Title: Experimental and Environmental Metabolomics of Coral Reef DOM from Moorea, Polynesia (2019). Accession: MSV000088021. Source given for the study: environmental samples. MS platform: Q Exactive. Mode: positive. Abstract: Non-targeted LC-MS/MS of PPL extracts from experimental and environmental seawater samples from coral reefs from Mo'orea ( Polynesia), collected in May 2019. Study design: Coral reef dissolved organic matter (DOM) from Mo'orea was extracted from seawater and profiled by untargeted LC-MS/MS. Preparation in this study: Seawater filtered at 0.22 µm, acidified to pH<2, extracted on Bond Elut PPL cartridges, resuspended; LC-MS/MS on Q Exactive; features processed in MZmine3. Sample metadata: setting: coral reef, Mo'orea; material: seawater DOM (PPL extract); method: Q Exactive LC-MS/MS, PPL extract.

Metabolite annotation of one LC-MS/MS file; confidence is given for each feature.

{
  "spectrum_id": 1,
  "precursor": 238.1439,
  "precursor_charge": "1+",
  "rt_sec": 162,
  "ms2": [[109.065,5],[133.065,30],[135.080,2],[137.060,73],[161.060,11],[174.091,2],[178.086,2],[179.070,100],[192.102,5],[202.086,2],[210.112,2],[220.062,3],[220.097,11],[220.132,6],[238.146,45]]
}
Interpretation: Ion formula C13H20NO3+; adduct and structure open. Estimated probability 1.00.
Peak formulas, by exact mass: 238.146 C13H20NO3+ precursor; 192.102 C11H14NO2+; 179.070 C10H11O3+; 161.060 C10H9O2+; 137.060 C8H9O2+; 133.065 C9H9O+; 109.065 C7H9O+

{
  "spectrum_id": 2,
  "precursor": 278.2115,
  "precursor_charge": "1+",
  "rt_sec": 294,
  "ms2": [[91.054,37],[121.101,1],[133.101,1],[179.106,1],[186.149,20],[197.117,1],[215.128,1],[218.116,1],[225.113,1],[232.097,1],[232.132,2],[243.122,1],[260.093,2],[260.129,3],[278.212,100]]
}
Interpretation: Ion formula C17H28NO2+; adduct and structure open. Estimated probability 0.99.
Ranked candidates: C[N+](C)(CCCCCCCC(=O)O)Cc1ccccc1 as [M]+ (in silico), p=11%; 10-(benzylamino)decanoic acid, O=C(O)CCCCCCCCCNCc1ccccc1 as [M+H]+, p=5%; none of these, p=84%
Peak formulas, by exact mass: 278.212 C17H28NO2+ precursor; 186.149 C10H20NO2+; 91.054 C7H7+

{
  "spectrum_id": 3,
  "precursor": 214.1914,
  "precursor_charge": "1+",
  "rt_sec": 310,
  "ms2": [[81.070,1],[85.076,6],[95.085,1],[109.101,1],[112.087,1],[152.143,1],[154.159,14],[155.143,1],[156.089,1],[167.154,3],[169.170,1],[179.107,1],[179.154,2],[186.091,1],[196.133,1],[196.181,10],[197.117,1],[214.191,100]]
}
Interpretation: Likely formula C11H23N3O ([M+H]+, ion C11H24N3O+). Estimated probability 0.87.
Peak formulas, by exact mass: 214.191 C11H24N3O+ precursor; 196.181 C11H22N3+; 179.154 C11H19N2+; 169.170 C10H21N2+; 167.154 C10H19N2+; 155.143 C10H19O+; 154.159 C10H20N+; 152.143 C10H18N+; 112.087 C5H10N3+; 95.085 C7H11+; 85.076 C4H9N2+; 81.070 C6H9+

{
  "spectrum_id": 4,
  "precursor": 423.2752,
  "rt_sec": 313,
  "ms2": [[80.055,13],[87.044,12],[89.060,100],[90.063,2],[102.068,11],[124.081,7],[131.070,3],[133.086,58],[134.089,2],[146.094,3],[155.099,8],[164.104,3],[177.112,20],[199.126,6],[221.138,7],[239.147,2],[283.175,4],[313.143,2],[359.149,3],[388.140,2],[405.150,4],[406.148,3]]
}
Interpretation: Unassigned.

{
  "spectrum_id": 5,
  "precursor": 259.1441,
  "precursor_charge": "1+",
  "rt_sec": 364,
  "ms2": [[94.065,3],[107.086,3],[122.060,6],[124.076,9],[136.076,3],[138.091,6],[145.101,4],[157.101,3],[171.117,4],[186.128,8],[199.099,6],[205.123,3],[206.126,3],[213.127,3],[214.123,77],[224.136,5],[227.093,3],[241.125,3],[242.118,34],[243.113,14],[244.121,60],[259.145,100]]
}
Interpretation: Likely formula C15H18N2O2 ([M+H]+, ion C15H19N2O2+). Estimated probability 0.91.
Peak formulas, by exact mass: 259.145 C15H19N2O2+ precursor; 244.121 C14H16N2O2+•; 243.113 C14H15N2O2+; 242.118 C15H16NO2+; 214.123 C14H16NO+; 186.128 C13H16N+; 171.117 C13H15+; 145.101 C11H13+; 138.091 C8H12NO+; 136.076 C8H10NO+; 124.076 C7H10NO+; 122.060 C7H8NO+

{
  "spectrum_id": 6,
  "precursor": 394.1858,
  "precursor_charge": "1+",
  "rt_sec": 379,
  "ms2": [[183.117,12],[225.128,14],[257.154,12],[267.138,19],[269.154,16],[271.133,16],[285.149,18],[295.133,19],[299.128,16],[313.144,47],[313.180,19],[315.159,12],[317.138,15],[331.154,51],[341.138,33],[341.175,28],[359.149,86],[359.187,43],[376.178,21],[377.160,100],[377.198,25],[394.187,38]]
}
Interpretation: Ion formula C20H28NO7+; adduct and structure open. Estimated probability 1.00.
Peak formulas, by exact mass: 394.187 C20H28NO7+ precursor; 377.160 C20H25O7+; 359.149 C20H23O6+; 341.138 C20H21O5+; 331.154 C19H23O5+; 317.138 C18H21O5+; 315.159 C19H23O4+; 313.144 C19H21O4+; 299.128 C18H19O4+; 295.133 C19H19O3+; 285.149 C18H21O3+; 271.133 C17H19O3+; 269.154 C18H21O2+; 267.138 C18H19O2+; 257.154 C17H21O2+; 225.128 C16H17O+; 183.117 C14H15+

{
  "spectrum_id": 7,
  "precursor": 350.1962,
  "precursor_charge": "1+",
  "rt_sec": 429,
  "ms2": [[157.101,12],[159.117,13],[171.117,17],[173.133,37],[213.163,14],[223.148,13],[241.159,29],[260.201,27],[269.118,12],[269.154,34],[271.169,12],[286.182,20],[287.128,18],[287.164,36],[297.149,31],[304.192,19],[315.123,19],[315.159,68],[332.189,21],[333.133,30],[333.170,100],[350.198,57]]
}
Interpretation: Ion formula C19H28NO5+; adduct and structure open. Estimated probability 0.99.
Peak formulas, by exact mass: 350.198 C19H28NO5+ precursor; 333.170 C19H25O5+; 315.159 C19H23O4+; 304.192 C18H26NO3+; 297.149 C19H21O3+; 287.164 C18H23O3+; 287.128 C17H19O4+; 271.169 C18H23O2+; 269.154 C18H21O2+; 269.118 C17H17O3+; 260.201 C17H26NO+; 241.159 C17H21O+; 223.148 C17H19+; 213.163 C16H21+; 173.133 C13H17+; 171.117 C13H15+; 159.117 C12H15+; 157.101 C12H13+

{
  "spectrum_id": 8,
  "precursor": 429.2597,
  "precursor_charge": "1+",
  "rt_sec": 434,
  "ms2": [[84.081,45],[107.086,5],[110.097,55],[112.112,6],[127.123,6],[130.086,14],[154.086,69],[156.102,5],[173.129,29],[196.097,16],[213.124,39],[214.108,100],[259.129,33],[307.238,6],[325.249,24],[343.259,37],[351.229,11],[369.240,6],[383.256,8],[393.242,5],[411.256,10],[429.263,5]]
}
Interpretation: Likely formula C21H36N2O7 ([M+H]+, ion C21H37N2O7+). Class: Carboxylic acids and derivatives. Estimated probability 0.95.
Peak formulas, by exact mass: 429.263 C21H37N2O7+ precursor; 369.240 C19H33N2O5+; 351.229 C19H31N2O4+; 343.259 C18H35N2O4+; 325.249 C18H33N2O3+; 307.238 C18H31N2O2+; 259.129 C11H19N2O5+; 214.108 C10H16NO4+; 213.124 C10H17N2O3+; 196.097 C10H14NO3+; 173.129 C8H17N2O2+; 156.102 C8H14NO2+; 154.086 C8H12NO2+; 130.086 C6H12NO2+; 127.123 C7H15N2+; 112.112 C7H14N+; 110.097 C7H12N+; 107.086 C8H11+; 84.081 C5H10N+

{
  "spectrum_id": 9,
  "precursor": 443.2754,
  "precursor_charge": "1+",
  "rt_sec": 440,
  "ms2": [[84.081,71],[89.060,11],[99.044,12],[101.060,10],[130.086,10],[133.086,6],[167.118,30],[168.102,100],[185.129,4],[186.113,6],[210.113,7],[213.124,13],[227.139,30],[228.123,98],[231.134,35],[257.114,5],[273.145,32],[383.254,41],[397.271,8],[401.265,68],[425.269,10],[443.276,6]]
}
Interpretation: Likely formula C22H38N2O7 ([M+H]+, ion C22H39N2O7+). Class: Carboxylic acids and derivatives. Estimated probability 0.85.
Peak formulas, by exact mass: 443.276 C22H39N2O7+ precursor; 401.265 C20H37N2O6+; 397.271 C21H37N2O5+; 383.254 C20H35N2O5+; 273.145 C12H21N2O5+; 257.114 C11H17N2O5+; 231.134 C10H19N2O4+; 228.123 C11H18NO4+; 227.139 C11H19N2O3+; 213.124 C10H17N2O3+; 210.113 C11H16NO3+; 186.113 C9H16NO3+; 185.129 C9H17N2O2+; 168.102 C9H14NO2+; 167.118 C9H15N2O+; 133.086 C6H13O3+; 130.086 C6H12NO2+; 101.060 C5H9O2+; 99.044 C5H7O2+; 89.060 C4H9O2+; 84.081 C5H10N+

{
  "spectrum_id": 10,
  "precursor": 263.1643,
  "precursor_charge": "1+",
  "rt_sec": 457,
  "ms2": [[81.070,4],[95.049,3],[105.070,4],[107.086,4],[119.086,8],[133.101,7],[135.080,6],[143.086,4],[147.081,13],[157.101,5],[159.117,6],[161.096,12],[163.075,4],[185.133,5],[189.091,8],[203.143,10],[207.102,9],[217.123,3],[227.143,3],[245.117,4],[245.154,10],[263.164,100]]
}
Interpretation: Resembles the [M+H]+ spectrum of Terrecyclic Acid (C=C1C(=O)CC2C3CCC(C(=O)O)C12CC3(C)C, m/z 249.1485); the precursor differs by +CH2. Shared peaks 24, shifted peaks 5. Formula C16H22O3, [M+H]+. The formula is firmer than the structure.
Peak formulas, by exact mass: 263.164 C16H23O3+ precursor; 245.154 C16H21O2+; 227.143 C16H19O+; 207.102 C12H15O3+; 203.143 C14H19O+; 189.091 C12H13O2+; 185.133 C14H17+; 161.096 C11H13O+; 159.117 C12H15+; 157.101 C12H13+; 147.081 C10H11O+; 143.086 C11H11+; 133.101 C10H13+; 119.086 C9H11+; 107.086 C8H11+; 105.070 C8H9+

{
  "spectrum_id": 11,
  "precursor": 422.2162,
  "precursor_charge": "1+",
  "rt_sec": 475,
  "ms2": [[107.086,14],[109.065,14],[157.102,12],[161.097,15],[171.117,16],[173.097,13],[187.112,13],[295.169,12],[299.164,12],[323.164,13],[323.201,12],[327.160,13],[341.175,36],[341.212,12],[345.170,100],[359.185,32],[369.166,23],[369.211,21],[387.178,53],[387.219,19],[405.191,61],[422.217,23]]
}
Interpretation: Likely formula C22H28O7 ([M+NH4]+, ion C22H32NO7+). Estimated probability 0.91.
Peak formulas, by exact mass: 422.217 C22H32NO7+ precursor; 405.191 C22H29O7+; 359.185 C21H27O5+; 345.170 C20H25O5+; 341.175 C21H25O4+; 327.160 C20H23O4+; 323.164 C21H23O3+; 299.164 C19H23O3+; 295.169 C20H23O2+; 187.112 C13H15O+; 173.097 C12H13O+; 171.117 C13H15+; 161.097 C11H13O+; 157.102 C12H13+; 109.065 C7H9O+; 107.086 C8H11+

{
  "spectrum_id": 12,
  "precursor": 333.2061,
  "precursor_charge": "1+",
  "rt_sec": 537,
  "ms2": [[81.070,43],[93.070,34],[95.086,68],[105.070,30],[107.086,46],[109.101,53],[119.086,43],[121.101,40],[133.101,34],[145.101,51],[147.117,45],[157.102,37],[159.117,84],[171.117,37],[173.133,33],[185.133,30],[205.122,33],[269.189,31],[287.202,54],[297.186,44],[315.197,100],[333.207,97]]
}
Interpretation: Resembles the [M+H-H2O]+ spectrum of 7-hydroxy-10-(hydroxymethyl)-4,8,11,15-tetramethylbicyclo[11.2.0]pentadeca-4,8,14-trien-6-one (CC1=CC(=O)C(O)C(C)=CC(CO)C(C)CC2C=C(C)C2CC1, m/z 301.2162); the precursor differs by +O2. (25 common, 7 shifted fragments) Ion formula C20H29O4+. The formula is firmer than the structure.
Peak formulas, by exact mass: 333.207 C20H29O4+ precursor; 315.197 C20H27O3+; 297.186 C20H25O2+; 287.202 C19H27O2+; 205.122 C13H17O2+; 185.133 C14H17+; 173.133 C13H17+; 171.117 C13H15+; 159.117 C12H15+; 157.102 C12H13+; 147.117 C11H15+; 145.101 C11H13+; 133.101 C10H13+; 121.101 C9H13+; 119.086 C9H11+; 109.101 C8H13+; 107.086 C8H11+; 105.070 C8H9+; 95.086 C7H11+; 93.070 C7H9+; 81.070 C6H9+

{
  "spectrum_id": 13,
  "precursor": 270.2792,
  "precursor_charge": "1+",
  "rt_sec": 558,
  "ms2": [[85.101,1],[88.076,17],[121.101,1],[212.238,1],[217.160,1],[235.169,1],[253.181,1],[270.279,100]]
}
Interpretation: Ion formula C17H36NO+; adduct and structure open. Estimated probability 1.00.
Ranked candidates for C17H35NO [M+H]+: Heptadecanamide, CCCCCCCCCCCCCCCCC(N)=O, p=20%; none of these, p=80%
Peak formulas, by exact mass: 270.279 C17H36NO+ precursor; 212.238 C14H30N+; 88.076 C4H10NO+; 85.101 C6H13+

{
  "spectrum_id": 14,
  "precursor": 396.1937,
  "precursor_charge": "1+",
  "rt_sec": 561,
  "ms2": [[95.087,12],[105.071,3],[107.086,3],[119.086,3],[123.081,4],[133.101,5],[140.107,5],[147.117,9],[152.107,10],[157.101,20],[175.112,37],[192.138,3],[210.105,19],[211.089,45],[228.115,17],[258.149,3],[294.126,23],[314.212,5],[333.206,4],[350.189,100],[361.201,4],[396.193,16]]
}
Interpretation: Ion formula C21H31ClNO4+; adduct and structure open. Estimated probability 0.96.
Peak formulas, by exact mass: 396.193 C21H31ClNO4+ precursor; 350.189 C20H29ClNO2+; 314.212 C20H28NO2+; 294.126 C16H21ClNO2+; 228.115 C12H19ClNO+; 211.089 C12H16ClO+; 210.105 C12H17ClN+; 175.112 C12H15O+; 157.101 C12H13+; 152.107 C9H14NO+; 147.117 C11H15+; 140.107 C8H14NO+; 133.101 C10H13+

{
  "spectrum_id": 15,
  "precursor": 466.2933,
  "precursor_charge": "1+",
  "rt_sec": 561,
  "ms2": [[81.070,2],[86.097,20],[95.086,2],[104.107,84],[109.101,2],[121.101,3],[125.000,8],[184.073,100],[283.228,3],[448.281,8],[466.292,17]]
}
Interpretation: lysophosphatidylcholine; LPC 14:1; C22H44NO7P; [M+H]+.
Peak formulas, by exact mass: 466.292 C22H45NO7P+ precursor; 448.281 C22H43NO6P+; 184.073 C5H15NO4P+; 125.000 C2H6O4P+; 104.107 C5H14NO+; 86.097 C5H12N+

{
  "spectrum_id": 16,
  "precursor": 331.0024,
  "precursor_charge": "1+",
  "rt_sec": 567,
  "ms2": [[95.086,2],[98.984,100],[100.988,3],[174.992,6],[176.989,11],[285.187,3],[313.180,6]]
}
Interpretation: Unassigned.

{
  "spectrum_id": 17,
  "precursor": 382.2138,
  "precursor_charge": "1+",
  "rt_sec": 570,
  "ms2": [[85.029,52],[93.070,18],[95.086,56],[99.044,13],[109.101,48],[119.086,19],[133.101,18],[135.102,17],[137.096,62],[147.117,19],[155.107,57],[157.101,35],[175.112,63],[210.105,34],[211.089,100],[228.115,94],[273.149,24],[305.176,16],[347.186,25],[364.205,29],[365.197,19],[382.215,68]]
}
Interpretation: Formula only (level 4): C20H32NO4P, [M+H]+.
Peak formulas, by exact mass: 382.215 C20H33NO4P+ precursor; 364.205 C20H31NO3P+; 175.112 C12H15O+; 157.101 C12H13+; 147.117 C11H15+; 137.096 C9H13O+; 133.101 C10H13+; 119.086 C9H11+; 109.101 C8H13+; 95.086 C7H11+; 93.070 C7H9+

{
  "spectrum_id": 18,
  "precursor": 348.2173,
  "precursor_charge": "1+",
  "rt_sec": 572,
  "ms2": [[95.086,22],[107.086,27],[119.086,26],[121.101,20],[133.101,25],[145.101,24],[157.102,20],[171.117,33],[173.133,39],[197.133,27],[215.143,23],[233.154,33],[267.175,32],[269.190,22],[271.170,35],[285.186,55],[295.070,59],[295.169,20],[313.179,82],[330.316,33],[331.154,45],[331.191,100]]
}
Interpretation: Likely formula C20H26O4 ([M+NH4]+, ion C20H30NO4+). Estimated probability 0.93.
Peak formulas, by exact mass: 331.191 C20H27O4+; 313.179 C20H25O3+; 295.169 C20H23O2+; 285.186 C19H25O2+; 271.170 C18H23O2+; 269.190 C19H25O+; 267.175 C19H23O+; 233.154 C15H21O2+; 215.143 C15H19O+; 197.133 C15H17+; 173.133 C13H17+; 171.117 C13H15+; 157.102 C12H13+; 145.101 C11H13+; 133.101 C10H13+; 121.101 C9H13+; 119.086 C9H11+; 107.086 C8H11+; 95.086 C7H11+

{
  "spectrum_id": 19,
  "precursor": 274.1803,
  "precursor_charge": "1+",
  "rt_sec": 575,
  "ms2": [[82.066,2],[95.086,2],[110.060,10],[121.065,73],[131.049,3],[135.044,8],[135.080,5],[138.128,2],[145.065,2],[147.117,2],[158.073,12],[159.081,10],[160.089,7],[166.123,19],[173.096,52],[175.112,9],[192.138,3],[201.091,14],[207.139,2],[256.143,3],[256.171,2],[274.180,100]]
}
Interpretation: Likely formula C17H23NO2 ([M+H]+, ion C17H24NO2+). Estimated probability 0.94.
Ranked candidates for C17H23NO2 [M+H]+: 6-(4-methoxyphenyl)-N-(2-methylpropyl)hexa-2,4-dienamide, COc1ccc(CC=CC=CC(=O)NCC(C)C)cc1, p=43%; none of these, p=57%
Peak formulas, by exact mass: 274.180 C17H24NO2+ precursor; 201.091 C13H13O2+; 192.138 C12H18NO+; 175.112 C12H15O+; 173.096 C12H13O+; 166.123 C10H16NO+; 159.081 C11H11O+; 158.073 C11H10O+•; 135.080 C9H11O+; 135.044 C8H7O2+; 131.049 C9H7O+; 121.065 C8H9O+; 110.060 C6H8NO+

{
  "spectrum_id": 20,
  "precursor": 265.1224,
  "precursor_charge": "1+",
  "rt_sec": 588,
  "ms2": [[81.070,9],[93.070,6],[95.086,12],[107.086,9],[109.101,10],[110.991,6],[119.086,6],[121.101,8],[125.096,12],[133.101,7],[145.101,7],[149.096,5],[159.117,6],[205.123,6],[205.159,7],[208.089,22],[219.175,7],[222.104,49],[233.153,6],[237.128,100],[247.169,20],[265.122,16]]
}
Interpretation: Ion formula C18H17O2+; adduct and structure open. Estimated probability 0.99.
Peak formulas, by exact mass: 265.122 C18H17O2+ precursor; 237.128 C17H17O+; 222.104 C16H14O+•; 208.089 C15H12O+•; 149.096 C10H13O+; 145.101 C11H13+; 133.101 C10H13+; 119.086 C9H11+; 107.086 C8H11+; 95.086 C7H11+; 93.070 C7H9+; 81.070 C6H9+

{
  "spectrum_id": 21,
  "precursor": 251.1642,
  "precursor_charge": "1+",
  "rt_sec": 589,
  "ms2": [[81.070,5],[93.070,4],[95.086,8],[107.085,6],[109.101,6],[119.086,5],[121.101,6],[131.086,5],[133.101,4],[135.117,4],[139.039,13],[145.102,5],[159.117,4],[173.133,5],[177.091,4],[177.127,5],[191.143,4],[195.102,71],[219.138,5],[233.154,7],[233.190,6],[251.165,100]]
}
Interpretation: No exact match. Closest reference: alpha-Cyperone, C=C(C)C1C=C2C(C)C(=O)CCC2(C)CC1 ([M+H]+ 219.1743), shifted by +31.9898 (+O2). (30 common, 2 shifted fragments) Likely C15H22O3, observed as [M+H]+. The scaffold is a hypothesis.
Peak formulas, by exact mass: 251.165 C15H23O3+ precursor; 233.154 C15H21O2+; 195.102 C11H15O3+; 191.143 C13H19O+; 177.127 C12H17O+; 177.091 C11H13O2+; 173.133 C13H17+; 159.117 C12H15+; 145.102 C11H13+; 135.117 C10H15+; 133.101 C10H13+; 131.086 C10H11+; 121.101 C9H13+; 119.086 C9H11+; 109.101 C8H13+; 107.085 C8H11+; 95.086 C7H11+; 93.070 C7H9+; 81.070 C6H9+

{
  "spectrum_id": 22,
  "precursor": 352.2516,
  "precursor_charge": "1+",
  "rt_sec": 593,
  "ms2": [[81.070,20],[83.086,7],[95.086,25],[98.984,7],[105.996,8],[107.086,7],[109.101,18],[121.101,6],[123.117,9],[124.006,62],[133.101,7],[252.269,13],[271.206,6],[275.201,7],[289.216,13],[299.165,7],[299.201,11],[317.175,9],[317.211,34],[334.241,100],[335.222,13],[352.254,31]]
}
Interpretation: Likely formula C17H37NO4S ([M+H]+, ion C17H38NO4S+). Estimated probability 0.92.
Ranked candidates for C17H37NO4S [M+H]+: Capnine, CC(C)CCCCCCCCCCCC(O)C(N)CS(=O)(=O)O, p=30%; CCCCCCCCCCCCCCC(O)C(N)CS(=O)(=O)O (in silico), p=8%; none of these, p=62%
Peak formulas, by exact mass: 352.254 C17H38NO4S+ precursor; 334.241 C17H36NO3S+; 252.269 C17H34N+; 133.101 C10H13+; 124.006 C2H6NO3S+; 123.117 C9H15+; 121.101 C9H13+; 109.101 C8H13+; 107.086 C8H11+; 105.996 C2H4NO2S+; 95.086 C7H11+; 83.086 C6H11+; 81.070 C6H9+

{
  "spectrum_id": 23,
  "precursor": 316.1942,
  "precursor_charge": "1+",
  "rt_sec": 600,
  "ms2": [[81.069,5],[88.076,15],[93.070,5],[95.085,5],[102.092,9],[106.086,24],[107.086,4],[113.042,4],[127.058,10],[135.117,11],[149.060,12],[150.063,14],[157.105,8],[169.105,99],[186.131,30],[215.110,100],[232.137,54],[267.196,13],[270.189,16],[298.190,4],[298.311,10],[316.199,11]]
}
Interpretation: Likely formula C16H29NO3S ([M+H]+, ion C16H30NO3S+). Estimated probability 0.92.
Peak formulas, by exact mass: 270.189 C15H28NOS+; 267.196 C16H27O3+; 232.137 C11H22NO2S+; 215.110 C11H19O2S+; 186.131 C10H20NS+; 169.105 C10H17S+; 157.105 C9H17S+; 149.060 C9H9O2+; 135.117 C10H15+; 127.058 C7H11S+; 113.042 C6H9S+; 106.086 C4H12NO2+; 102.092 C5H12NO+; 95.085 C7H11+; 93.070 C7H9+; 88.076 C4H10NO+; 81.069 C6H9+

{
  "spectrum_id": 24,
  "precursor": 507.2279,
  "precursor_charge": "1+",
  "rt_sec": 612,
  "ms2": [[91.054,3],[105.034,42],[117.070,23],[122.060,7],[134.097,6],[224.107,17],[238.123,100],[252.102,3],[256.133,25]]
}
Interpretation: Level 2: Asperphenamate | C32H30N2O4 | [M+H]+ | O=C(NC(COC(=O)C(Cc1ccccc1)NC(=O)c1ccccc1)Cc1ccccc1)c1ccccc1.
Peak formulas, by exact mass: 256.133 C16H18NO2+; 252.102 C16H14NO2+; 238.123 C16H16NO+ from *CC(Cc1ccccc1)NC(=O)c1ccccc1; 224.107 C15H14NO+ from *C(Cc1ccccc1)NC(=O)c1ccccc1; 134.097 C9H12N+; 122.060 C7H8NO+ from *NC(=O)c1ccccc1; 117.070 C9H9+; 105.034 C7H5O+ benzoyl; 91.054 C7H7+ benzyl/tropylium

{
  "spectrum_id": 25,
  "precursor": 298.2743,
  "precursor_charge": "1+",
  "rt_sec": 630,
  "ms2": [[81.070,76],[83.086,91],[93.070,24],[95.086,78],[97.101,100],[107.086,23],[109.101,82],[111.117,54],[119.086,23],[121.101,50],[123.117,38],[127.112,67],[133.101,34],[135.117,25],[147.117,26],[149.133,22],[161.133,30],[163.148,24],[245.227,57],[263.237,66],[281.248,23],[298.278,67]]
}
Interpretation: Unassigned.

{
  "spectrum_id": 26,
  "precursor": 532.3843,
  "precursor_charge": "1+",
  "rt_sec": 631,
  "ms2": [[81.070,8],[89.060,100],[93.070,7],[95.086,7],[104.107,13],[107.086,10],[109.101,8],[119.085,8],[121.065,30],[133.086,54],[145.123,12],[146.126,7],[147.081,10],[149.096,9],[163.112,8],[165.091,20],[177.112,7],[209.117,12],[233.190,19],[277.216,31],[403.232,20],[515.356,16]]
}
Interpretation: Ion formula C28H54NO8+; adduct and structure open. Estimated probability 1.00.
Peak formulas, by exact mass: 403.232 C20H35O8+; 277.216 C18H29O2+; 233.190 C16H25O+; 209.117 C12H17O3+; 165.091 C10H13O2+; 163.112 C11H15O+; 149.096 C10H13O+; 147.081 C10H11O+; 145.123 C8H17O2+; 121.065 C8H9O+; 119.085 C9H11+; 109.101 C8H13+; 107.086 C8H11+; 95.086 C7H11+; 93.070 C7H9+; 81.070 C6H9+
